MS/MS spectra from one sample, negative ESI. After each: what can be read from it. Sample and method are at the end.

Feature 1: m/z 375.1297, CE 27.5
375.1294 [63.5][precursor] 217.0031 [16.2] 213.0768 [100.0][C10H13O5-] 169.0871 [25.3][C9H13O3-] 113.0245 [37.5][C5H5O3-] 95.0503 [30.8][C6H7O-] 89.0244 [27.5][C3H5O3-] 71.0138 [25.4][C3H3O2-] 69.0346 [75.3][C4H5O-] 59.0138 [71.7][C2H3O2-]
Interpretation: C16H23O10-; most likely C16H24O10 as [M-H]-. No structure assigned. (p = 1.00).
Chance of each structure for C16H24O10 [M-H]-: loganic acid, CC1C(O)CC2C(C(=O)O)=COC(OC3OC(CO)C(O)C(O)C3O)C21: 30%; Demethylsecologanol, C=CC1C(OC2OC(CO)C(O)C(O)C2O)OC=C(C(=O)O)C1CCO: 9%; Adoxosidic acid, O=C(O)C1=COC(OC2OC(CO)C(O)C(O)C2O)C2C(CO)CCC12: 4%; none of these: 57%

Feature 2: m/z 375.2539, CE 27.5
375.2538 [100.0][precursor] 319.2276 [4.2][C20H31O3- (loss of C3H4O)] 301.2169 [7.6][C20H29O2- (loss of C3H6O2)] 73.0294 [30.5][C3H5O2-] 55.0188 [47.5][C3H3O-]
Interpretation: Composition C23H35O4-; not identified further. Likely class: Prenol lipids. (p = 1.00).

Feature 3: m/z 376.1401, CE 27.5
376.1402 [22.8][precursor] 332.1502 [7.6][C18H22NO5- (loss of CO2)] 288.1603 [18.6][C17H22NO3- (loss of C2O4)] 202.1241 [5.7][C13H16NO-] 159.1179 [11.0][C12H15-] 146.0460 [67.0][C5H8NO4-] 128.0355 [28.7][C5H6NO3-] 102.0561 [100.0][C4H8NO2-] 100.0404 [13.8][C4H6NO2-] 59.0138 [17.8][C2H3O2-]
Interpretation: C19H22NO7-; most likely C19H23NO7 as [M-H]-. No structure assigned. (p = 0.99).
Chance of each structure for C19H23NO7 [M-H]-: CC(C=CC(=O)O)=CC=CC=C(C)C=CC(=O)NC(CCC(=O)O)C(=O)O (in silico): 20%; none of these: 80%

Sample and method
Species named by the depositors: Sagittaria trifolia
MS platform: Q Exactive
Project: Reference metabolome of Sagittaria trifolia, several tissues, redundant spectra removed
